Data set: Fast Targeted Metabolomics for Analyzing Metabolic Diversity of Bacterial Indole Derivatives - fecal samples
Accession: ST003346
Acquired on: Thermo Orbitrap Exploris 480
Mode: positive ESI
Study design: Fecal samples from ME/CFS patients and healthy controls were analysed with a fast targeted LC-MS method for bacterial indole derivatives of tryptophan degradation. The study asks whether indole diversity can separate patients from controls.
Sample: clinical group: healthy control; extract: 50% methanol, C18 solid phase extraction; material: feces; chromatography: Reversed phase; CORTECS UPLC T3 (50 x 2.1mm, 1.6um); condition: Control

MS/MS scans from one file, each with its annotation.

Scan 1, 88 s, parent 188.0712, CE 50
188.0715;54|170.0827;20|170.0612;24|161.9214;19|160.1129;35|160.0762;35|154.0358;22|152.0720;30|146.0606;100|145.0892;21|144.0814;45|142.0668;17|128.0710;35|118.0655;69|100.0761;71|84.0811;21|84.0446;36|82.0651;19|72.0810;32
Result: Ion formula C11H10NO2+; adduct and structure open.
Peak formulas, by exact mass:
84.0446 C4H6NO+ (loss of C7H4O)
118.0655 C8H8N+ (loss of C3H2O2)
142.0668 C10H8N+ (loss of CH2O2)
144.0814 C10H10N+ (loss of CO2)
146.0606 C9H8NO+ (loss of C2H2O)
160.0762 C10H10NO+ (loss of CO)
170.0612 C11H8NO+ (loss of H2O)
188.0715 C11H10NO2+ precursor

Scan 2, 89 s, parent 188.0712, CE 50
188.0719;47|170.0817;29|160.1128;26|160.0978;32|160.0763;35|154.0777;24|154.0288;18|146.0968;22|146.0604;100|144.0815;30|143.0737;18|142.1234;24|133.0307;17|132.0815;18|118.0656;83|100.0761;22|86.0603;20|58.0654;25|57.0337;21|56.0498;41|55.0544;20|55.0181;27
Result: Ion formula C11H10NO2+; adduct and structure open.
Peak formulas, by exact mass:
55.0181 C3H3O+ (loss of C8H7NO)
56.0498 C3H6N+ (loss of C8H4O2)
57.0337 C3H5O+ (loss of C8H5NO)
118.0656 C8H8N+ (loss of C3H2O2)
132.0815 C9H10N+ (loss of C2O2)
143.0737 C10H9N+•
144.0815 C10H10N+ (loss of CO2)
146.0604 C9H8NO+ (loss of C2H2O)
160.0763 C10H10NO+ (loss of CO)
188.0719 C11H10NO2+ precursor

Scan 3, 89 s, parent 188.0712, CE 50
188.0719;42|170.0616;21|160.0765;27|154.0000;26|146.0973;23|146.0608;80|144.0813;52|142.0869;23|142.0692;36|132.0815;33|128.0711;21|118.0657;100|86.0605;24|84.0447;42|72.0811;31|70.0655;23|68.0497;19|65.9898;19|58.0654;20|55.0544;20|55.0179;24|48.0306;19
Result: Ion formula C11H10NO2+; adduct and structure open. Class: Indoles and derivatives.
Peak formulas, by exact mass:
55.0179 C3H3O+ (loss of C8H7NO)
68.0497 C4H6N+ (loss of C7H4O2)
84.0447 C4H6NO+ (loss of C7H4O)
118.0657 C8H8N+ (loss of C3H2O2)
132.0815 C9H10N+ (loss of C2O2)
144.0813 C10H10N+ (loss of CO2)
146.0608 C9H8NO+ (loss of C2H2O)
160.0765 C10H10NO+ (loss of CO)
170.0616 C11H8NO+ (loss of H2O)
188.0719 C11H10NO2+ precursor

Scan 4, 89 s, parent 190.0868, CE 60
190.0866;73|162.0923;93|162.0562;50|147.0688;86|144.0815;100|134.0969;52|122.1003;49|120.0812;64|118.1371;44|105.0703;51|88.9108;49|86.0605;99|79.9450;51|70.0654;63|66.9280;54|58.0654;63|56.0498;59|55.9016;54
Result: Ion formula C11H12NO2+; adduct and structure open.
Peak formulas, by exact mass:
56.0498 C3H6N+ (loss of C8H6O2)
58.0654 C3H8N+ (loss of C8H4O2)
70.0654 C4H8N+ (loss of C7H4O2)
86.0605 C4H8NO+ (loss of C7H4O)
105.0703 C8H9+ (loss of C3H3NO2)
120.0812 C8H10N+ (loss of C3H2O2)
134.0969 C9H12N+ (loss of C2O2)
144.0815 C10H10N+ (loss of CH2O2)
147.0688 C9H9NO+•
162.0562 C9H8NO2+ (loss of C2H4)
162.0923 C10H12NO+ (loss of CO)
190.0866 C11H12NO2+ precursor

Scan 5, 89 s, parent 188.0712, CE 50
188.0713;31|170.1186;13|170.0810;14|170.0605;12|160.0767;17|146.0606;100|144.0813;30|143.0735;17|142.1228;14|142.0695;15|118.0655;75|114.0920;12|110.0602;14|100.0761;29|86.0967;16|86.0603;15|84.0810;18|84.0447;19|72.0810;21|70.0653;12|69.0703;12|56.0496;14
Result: Ion formula C11H10NO2+; adduct and structure open.
Peak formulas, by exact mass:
56.0496 C3H6N+ (loss of C8H4O2)
84.0447 C4H6NO+ (loss of C7H4O)
118.0655 C8H8N+ (loss of C3H2O2)
143.0735 C10H9N+•
144.0813 C10H10N+ (loss of CO2)
146.0606 C9H8NO+ (loss of C2H2O)
160.0767 C10H10NO+ (loss of CO)
170.0605 C11H8NO+ (loss of H2O)
188.0713 C11H10NO2+ precursor

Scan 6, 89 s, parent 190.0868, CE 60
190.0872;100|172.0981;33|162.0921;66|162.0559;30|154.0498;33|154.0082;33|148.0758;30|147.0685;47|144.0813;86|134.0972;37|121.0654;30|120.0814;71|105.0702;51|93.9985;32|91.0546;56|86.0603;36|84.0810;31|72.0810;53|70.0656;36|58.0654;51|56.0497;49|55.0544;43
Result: Ion formula C11H12NO2+; adduct and structure open.
Peak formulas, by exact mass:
55.0544 C4H7+ (loss of C7H5NO2)
56.0497 C3H6N+ (loss of C8H6O2)
58.0654 C3H8N+ (loss of C8H4O2)
70.0656 C4H8N+ (loss of C7H4O2)
86.0603 C4H8NO+ (loss of C7H4O)
91.0546 C7H7+ (loss of C4H5NO2)
105.0702 C8H9+ (loss of C3H3NO2)
120.0814 C8H10N+ (loss of C3H2O2)
121.0654 C8H9O+ (loss of C3H3NO)
134.0972 C9H12N+ (loss of C2O2)
144.0813 C10H10N+ (loss of CH2O2)
147.0685 C9H9NO+•
148.0758 C9H10NO+ (loss of C2H2O)
162.0559 C9H8NO2+ (loss of C2H4)
162.0921 C10H12NO+ (loss of CO)
190.0872 C11H12NO2+ precursor
Chance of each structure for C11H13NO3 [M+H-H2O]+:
N-acetylphenylalanine, CC(=O)NC(Cc1ccccc1)C(=O)O, p=0.12
none of these, p=0.88

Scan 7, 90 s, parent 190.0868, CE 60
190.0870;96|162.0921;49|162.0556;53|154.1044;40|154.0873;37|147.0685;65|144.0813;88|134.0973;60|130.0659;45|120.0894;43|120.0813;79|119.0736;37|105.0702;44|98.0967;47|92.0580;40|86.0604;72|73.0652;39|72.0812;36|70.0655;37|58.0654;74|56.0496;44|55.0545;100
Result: Ion formula C11H12NO2+; adduct and structure open.
Peak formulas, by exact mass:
55.0545 C4H7+ (loss of C7H5NO2)
56.0496 C3H6N+ (loss of C8H6O2)
58.0654 C3H8N+ (loss of C8H4O2)
70.0655 C4H8N+ (loss of C7H4O2)
86.0604 C4H8NO+ (loss of C7H4O)
105.0702 C8H9+ (loss of C3H3NO2)
119.0736 C8H9N+•
120.0813 C8H10N+ (loss of C3H2O2)
130.0659 C9H8N+ (loss of C2H4O2)
134.0973 C9H12N+ (loss of C2O2)
144.0813 C10H10N+ (loss of CH2O2)
147.0685 C9H9NO+•
162.0556 C9H8NO2+ (loss of C2H4)
162.0921 C10H12NO+ (loss of CO)
190.0870 C11H12NO2+ precursor

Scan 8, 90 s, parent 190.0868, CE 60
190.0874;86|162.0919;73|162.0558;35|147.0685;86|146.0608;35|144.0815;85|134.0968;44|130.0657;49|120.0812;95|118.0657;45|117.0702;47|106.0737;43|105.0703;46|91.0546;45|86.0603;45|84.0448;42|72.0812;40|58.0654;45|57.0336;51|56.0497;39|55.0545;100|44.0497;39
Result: Ion formula C11H12NO2+; adduct and structure open.
Peak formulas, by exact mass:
44.0497 C2H6N+ (loss of C9H6O2)
55.0545 C4H7+ (loss of C7H5NO2)
56.0497 C3H6N+ (loss of C8H6O2)
57.0336 C3H5O+ (loss of C8H7NO)
58.0654 C3H8N+ (loss of C8H4O2)
84.0448 C4H6NO+ (loss of C7H6O)
86.0603 C4H8NO+ (loss of C7H4O)
91.0546 C7H7+ (loss of C4H5NO2)
105.0703 C8H9+ (loss of C3H3NO2)
117.0702 C9H9+ (loss of C2H3NO2)
118.0657 C8H8N+ (loss of C3H4O2)
120.0812 C8H10N+ (loss of C3H2O2)
130.0657 C9H8N+ (loss of C2H4O2)
134.0968 C9H12N+ (loss of C2O2)
144.0815 C10H10N+ (loss of CH2O2)
146.0608 C9H8NO+ (loss of C2H4O)
147.0685 C9H9NO+•
162.0558 C9H8NO2+ (loss of C2H4)
162.0919 C10H12NO+ (loss of CO)
190.0874 C11H12NO2+ precursor

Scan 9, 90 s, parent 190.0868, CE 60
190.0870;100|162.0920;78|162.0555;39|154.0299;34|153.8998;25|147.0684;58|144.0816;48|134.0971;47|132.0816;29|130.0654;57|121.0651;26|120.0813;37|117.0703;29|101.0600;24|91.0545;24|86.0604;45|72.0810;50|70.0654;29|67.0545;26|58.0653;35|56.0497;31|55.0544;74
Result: Ion formula C11H12NO2+; adduct and structure open.
Peak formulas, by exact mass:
55.0544 C4H7+ (loss of C7H5NO2)
56.0497 C3H6N+ (loss of C8H6O2)
58.0653 C3H8N+ (loss of C8H4O2)
67.0545 C5H7+ (loss of C6H5NO2)
70.0654 C4H8N+ (loss of C7H4O2)
86.0604 C4H8NO+ (loss of C7H4O)
91.0545 C7H7+ (loss of C4H5NO2)
101.0600 C5H9O2+ (loss of C6H3N)
117.0703 C9H9+ (loss of C2H3NO2)
120.0813 C8H10N+ (loss of C3H2O2)
121.0651 C8H9O+ (loss of C3H3NO)
130.0654 C9H8N+ (loss of C2H4O2)
132.0816 C9H10N+ (loss of C2H2O2)
134.0971 C9H12N+ (loss of C2O2)
144.0816 C10H10N+ (loss of CH2O2)
147.0684 C9H9NO+•
162.0555 C9H8NO2+ (loss of C2H4)
162.0920 C10H12NO+ (loss of CO)
190.0870 C11H12NO2+ precursor

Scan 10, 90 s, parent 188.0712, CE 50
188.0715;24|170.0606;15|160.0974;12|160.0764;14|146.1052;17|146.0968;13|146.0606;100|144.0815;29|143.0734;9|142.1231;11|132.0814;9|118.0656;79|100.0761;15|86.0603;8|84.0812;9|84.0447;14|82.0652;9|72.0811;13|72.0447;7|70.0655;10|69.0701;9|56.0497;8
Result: Ion formula C11H10NO2+; adduct and structure open.
Peak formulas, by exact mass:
56.0497 C3H6N+ (loss of C8H4O2)
72.0447 C3H6NO+ (loss of C8H4O)
84.0447 C4H6NO+ (loss of C7H4O)
118.0656 C8H8N+ (loss of C3H2O2)
132.0814 C9H10N+ (loss of C2O2)
144.0815 C10H10N+ (loss of CO2)
146.0606 C9H8NO+ (loss of C2H2O)
160.0764 C10H10NO+ (loss of CO)
170.0606 C11H8NO+ (loss of H2O)
188.0715 C11H10NO2+ precursor

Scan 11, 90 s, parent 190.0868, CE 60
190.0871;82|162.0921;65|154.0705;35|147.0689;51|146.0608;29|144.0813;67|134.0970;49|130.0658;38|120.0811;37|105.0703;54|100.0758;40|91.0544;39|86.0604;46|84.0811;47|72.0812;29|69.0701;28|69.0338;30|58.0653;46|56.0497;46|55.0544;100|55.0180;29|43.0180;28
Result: Ion formula C11H12NO2+; adduct and structure open.
Peak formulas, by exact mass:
43.0180 C2H3O+ (loss of C9H9NO)
55.0180 C3H3O+ (loss of C8H9NO)
55.0544 C4H7+ (loss of C7H5NO2)
56.0497 C3H6N+ (loss of C8H6O2)
58.0653 C3H8N+ (loss of C8H4O2)
69.0338 C4H5O+ (loss of C7H7NO)
69.0701 C5H9+ (loss of C6H3NO2)
86.0604 C4H8NO+ (loss of C7H4O)
91.0544 C7H7+ (loss of C4H5NO2)
105.0703 C8H9+ (loss of C3H3NO2)
120.0811 C8H10N+ (loss of C3H2O2)
130.0658 C9H8N+ (loss of C2H4O2)
134.0970 C9H12N+ (loss of C2O2)
144.0813 C10H10N+ (loss of CH2O2)
146.0608 C9H8NO+ (loss of C2H4O)
147.0689 C9H9NO+•
162.0921 C10H12NO+ (loss of CO)
190.0871 C11H12NO2+ precursor

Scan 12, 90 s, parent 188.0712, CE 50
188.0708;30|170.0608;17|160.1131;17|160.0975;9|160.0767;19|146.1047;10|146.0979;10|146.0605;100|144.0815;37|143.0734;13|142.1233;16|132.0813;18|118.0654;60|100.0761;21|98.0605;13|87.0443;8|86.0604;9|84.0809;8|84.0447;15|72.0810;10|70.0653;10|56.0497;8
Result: Ion formula C11H10NO2+; adduct and structure open.
Peak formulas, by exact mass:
56.0497 C3H6N+ (loss of C8H4O2)
84.0447 C4H6NO+ (loss of C7H4O)
118.0654 C8H8N+ (loss of C3H2O2)
132.0813 C9H10N+ (loss of C2O2)
143.0734 C10H9N+•
144.0815 C10H10N+ (loss of CO2)
146.0605 C9H8NO+ (loss of C2H2O)
160.0767 C10H10NO+ (loss of CO)
170.0608 C11H8NO+ (loss of H2O)
188.0708 C11H10NO2+ precursor

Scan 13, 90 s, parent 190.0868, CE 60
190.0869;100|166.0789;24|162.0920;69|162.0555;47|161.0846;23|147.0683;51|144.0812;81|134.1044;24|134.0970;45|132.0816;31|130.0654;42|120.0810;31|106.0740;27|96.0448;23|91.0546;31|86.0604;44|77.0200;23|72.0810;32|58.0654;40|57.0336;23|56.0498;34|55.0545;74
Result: Ion formula C11H12NO2+; adduct and structure open.
Peak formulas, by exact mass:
55.0545 C4H7+ (loss of C7H5NO2)
56.0498 C3H6N+ (loss of C8H6O2)
57.0336 C3H5O+ (loss of C8H7NO)
58.0654 C3H8N+ (loss of C8H4O2)
86.0604 C4H8NO+ (loss of C7H4O)
91.0546 C7H7+ (loss of C4H5NO2)
96.0448 C5H6NO+ (loss of C6H6O)
120.0810 C8H10N+ (loss of C3H2O2)
130.0654 C9H8N+ (loss of C2H4O2)
132.0816 C9H10N+ (loss of C2H2O2)
134.0970 C9H12N+ (loss of C2O2)
144.0812 C10H10N+ (loss of CH2O2)
147.0683 C9H9NO+•
161.0846 C10H11NO+•
162.0555 C9H8NO2+ (loss of C2H4)
162.0920 C10H12NO+ (loss of CO)
190.0869 C11H12NO2+ precursor

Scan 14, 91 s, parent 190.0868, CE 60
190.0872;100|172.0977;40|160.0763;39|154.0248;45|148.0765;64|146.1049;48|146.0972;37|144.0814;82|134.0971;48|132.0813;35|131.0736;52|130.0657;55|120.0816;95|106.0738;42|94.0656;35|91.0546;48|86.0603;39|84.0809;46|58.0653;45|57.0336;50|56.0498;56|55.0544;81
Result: Ion formula C11H12NO2+; adduct and structure open.
Peak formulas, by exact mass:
55.0544 C4H7+ (loss of C7H5NO2)
56.0498 C3H6N+ (loss of C8H6O2)
57.0336 C3H5O+ (loss of C8H7NO)
58.0653 C3H8N+ (loss of C8H4O2)
86.0603 C4H8NO+ (loss of C7H4O)
91.0546 C7H7+ (loss of C4H5NO2)
94.0656 C6H8N+ (loss of C5H4O2)
120.0816 C8H10N+ (loss of C3H2O2)
130.0657 C9H8N+ (loss of C2H4O2)
131.0736 C9H9N+•
132.0813 C9H10N+ (loss of C2H2O2)
134.0971 C9H12N+ (loss of C2O2)
144.0814 C10H10N+ (loss of CH2O2)
146.0972 C10H12N+ (loss of CO2)
148.0765 C9H10NO+ (loss of C2H2O)
160.0763 C10H10NO+ (loss of CH2O)
190.0872 C11H12NO2+ precursor
Chance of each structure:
Toloxatone, Cc1cccc(N2CC(CO)OC2=O)c1 as [M+H-H2O]+, p=0.30
prop-2-ynyl 2-(4-aminophenyl)acetate, C#CCOC(=O)Cc1ccc(N)cc1 as [M+H]+, p=0.05
none of these, p=0.65

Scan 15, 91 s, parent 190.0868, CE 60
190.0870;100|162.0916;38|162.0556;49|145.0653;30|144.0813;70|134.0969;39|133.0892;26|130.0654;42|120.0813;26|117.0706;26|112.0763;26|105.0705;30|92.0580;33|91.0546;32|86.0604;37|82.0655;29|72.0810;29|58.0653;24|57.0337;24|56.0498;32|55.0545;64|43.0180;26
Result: Ion C11H12NO2+, likely [M+H]+ of C11H11NO2; structure open.
Peak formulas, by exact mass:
43.0180 C2H3O+ (loss of C9H9NO)
55.0545 C4H7+ (loss of C7H5NO2)
56.0498 C3H6N+ (loss of C8H6O2)
57.0337 C3H5O+ (loss of C8H7NO)
58.0653 C3H8N+ (loss of C8H4O2)
82.0655 C5H8N+ (loss of C6H4O2)
86.0604 C4H8NO+ (loss of C7H4O)
91.0546 C7H7+ (loss of C4H5NO2)
105.0705 C8H9+ (loss of C3H3NO2)
117.0706 C9H9+ (loss of C2H3NO2)
120.0813 C8H10N+ (loss of C3H2O2)
130.0654 C9H8N+ (loss of C2H4O2)
133.0892 C9H11N+•
134.0969 C9H12N+ (loss of C2O2)
144.0813 C10H10N+ (loss of CH2O2)
145.0653 C10H9O+ (loss of CH3NO)
162.0556 C9H8NO2+ (loss of C2H4)
162.0916 C10H12NO+ (loss of CO)
190.0870 C11H12NO2+ precursor

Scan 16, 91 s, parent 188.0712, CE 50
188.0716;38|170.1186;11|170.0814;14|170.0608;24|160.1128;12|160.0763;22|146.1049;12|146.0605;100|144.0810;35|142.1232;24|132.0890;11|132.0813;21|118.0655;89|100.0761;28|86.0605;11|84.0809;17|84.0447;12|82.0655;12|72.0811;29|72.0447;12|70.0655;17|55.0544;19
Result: Ion formula C11H10NO2+; adduct and structure open.
Peak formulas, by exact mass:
72.0447 C3H6NO+ (loss of C8H4O)
84.0447 C4H6NO+ (loss of C7H4O)
118.0655 C8H8N+ (loss of C3H2O2)
132.0813 C9H10N+ (loss of C2O2)
144.0810 C10H10N+ (loss of CO2)
146.0605 C9H8NO+ (loss of C2H2O)
160.0763 C10H10NO+ (loss of CO)
170.0608 C11H8NO+ (loss of H2O)
188.0716 C11H10NO2+ precursor

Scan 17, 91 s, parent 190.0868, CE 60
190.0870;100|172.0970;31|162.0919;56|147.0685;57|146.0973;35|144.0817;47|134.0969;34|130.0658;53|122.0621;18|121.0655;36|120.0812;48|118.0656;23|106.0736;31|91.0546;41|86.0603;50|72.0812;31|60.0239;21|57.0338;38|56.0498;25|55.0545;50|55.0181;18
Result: Ion formula C11H12NO2+; adduct and structure open.
Peak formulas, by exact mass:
55.0181 C3H3O+ (loss of C8H9NO)
55.0545 C4H7+ (loss of C7H5NO2)
56.0498 C3H6N+ (loss of C8H6O2)
57.0338 C3H5O+ (loss of C8H7NO)
86.0603 C4H8NO+ (loss of C7H4O)
91.0546 C7H7+ (loss of C4H5NO2)
118.0656 C8H8N+ (loss of C3H4O2)
120.0812 C8H10N+ (loss of C3H2O2)
121.0655 C8H9O+ (loss of C3H3NO)
130.0658 C9H8N+ (loss of C2H4O2)
134.0969 C9H12N+ (loss of C2O2)
144.0817 C10H10N+ (loss of CH2O2)
146.0973 C10H12N+ (loss of CO2)
147.0685 C9H9NO+•
162.0919 C10H12NO+ (loss of CO)
190.0870 C11H12NO2+ precursor
Chance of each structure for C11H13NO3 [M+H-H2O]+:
Toloxatone, Cc1cccc(N2CC(CO)OC2=O)c1, p=0.13
none of these, p=0.87

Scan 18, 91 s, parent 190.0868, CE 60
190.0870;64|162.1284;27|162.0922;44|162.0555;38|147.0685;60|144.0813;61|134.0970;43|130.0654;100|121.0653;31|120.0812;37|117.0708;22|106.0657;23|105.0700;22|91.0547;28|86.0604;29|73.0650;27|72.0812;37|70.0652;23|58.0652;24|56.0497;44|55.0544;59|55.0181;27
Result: Ion formula C11H12NO2+; adduct and structure open.
Peak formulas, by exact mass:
55.0181 C3H3O+ (loss of C8H9NO)
55.0544 C4H7+ (loss of C7H5NO2)
56.0497 C3H6N+ (loss of C8H6O2)
58.0652 C3H8N+ (loss of C8H4O2)
70.0652 C4H8N+ (loss of C7H4O2)
86.0604 C4H8NO+ (loss of C7H4O)
91.0547 C7H7+ (loss of C4H5NO2)
105.0700 C8H9+ (loss of C3H3NO2)
106.0657 C7H8N+ (loss of C4H4O2)
117.0708 C9H9+ (loss of C2H3NO2)
120.0812 C8H10N+ (loss of C3H2O2)
121.0653 C8H9O+ (loss of C3H3NO)
130.0654 C9H8N+ (loss of C2H4O2)
134.0970 C9H12N+ (loss of C2O2)
144.0813 C10H10N+ (loss of CH2O2)
147.0685 C9H9NO+•
162.0555 C9H8NO2+ (loss of C2H4)
162.0922 C10H12NO+ (loss of CO)
190.0870 C11H12NO2+ precursor

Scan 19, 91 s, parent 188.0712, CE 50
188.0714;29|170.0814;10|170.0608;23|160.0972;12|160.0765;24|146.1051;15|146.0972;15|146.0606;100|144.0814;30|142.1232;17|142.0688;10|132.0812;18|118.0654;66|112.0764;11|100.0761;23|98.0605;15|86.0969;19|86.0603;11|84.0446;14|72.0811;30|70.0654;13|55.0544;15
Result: Ion formula C11H10NO2+; adduct and structure open.
Peak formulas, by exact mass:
84.0446 C4H6NO+ (loss of C7H4O)
118.0654 C8H8N+ (loss of C3H2O2)
132.0812 C9H10N+ (loss of C2O2)
144.0814 C10H10N+ (loss of CO2)
146.0606 C9H8NO+ (loss of C2H2O)
160.0765 C10H10NO+ (loss of CO)
170.0608 C11H8NO+ (loss of H2O)
188.0714 C11H10NO2+ precursor

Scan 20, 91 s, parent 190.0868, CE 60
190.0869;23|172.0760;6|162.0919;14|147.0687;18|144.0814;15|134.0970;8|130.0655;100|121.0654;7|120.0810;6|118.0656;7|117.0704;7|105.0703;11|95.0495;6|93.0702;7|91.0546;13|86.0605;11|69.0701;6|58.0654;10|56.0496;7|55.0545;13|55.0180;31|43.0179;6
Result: Ion formula C11H12NO2+; adduct and structure open.
Peak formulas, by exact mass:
43.0179 C2H3O+ (loss of C9H9NO)
55.0180 C3H3O+ (loss of C8H9NO)
55.0545 C4H7+ (loss of C7H5NO2)
56.0496 C3H6N+ (loss of C8H6O2)
58.0654 C3H8N+ (loss of C8H4O2)
69.0701 C5H9+ (loss of C6H3NO2)
86.0605 C4H8NO+ (loss of C7H4O)
91.0546 C7H7+ (loss of C4H5NO2)
93.0702 C7H9+ (loss of C4H3NO2)
95.0495 C6H7O+ (loss of C5H5NO)
105.0703 C8H9+ (loss of C3H3NO2)
117.0704 C9H9+ (loss of C2H3NO2)
118.0656 C8H8N+ (loss of C3H4O2)
120.0810 C8H10N+ (loss of C3H2O2)
121.0654 C8H9O+ (loss of C3H3NO)
130.0655 C9H8N+ (loss of C2H4O2)
134.0970 C9H12N+ (loss of C2O2)
144.0814 C10H10N+ (loss of CH2O2)
147.0687 C9H9NO+•
162.0919 C10H12NO+ (loss of CO)
172.0760 C11H10NO+ (loss of H2O)
190.0869 C11H12NO2+ precursor
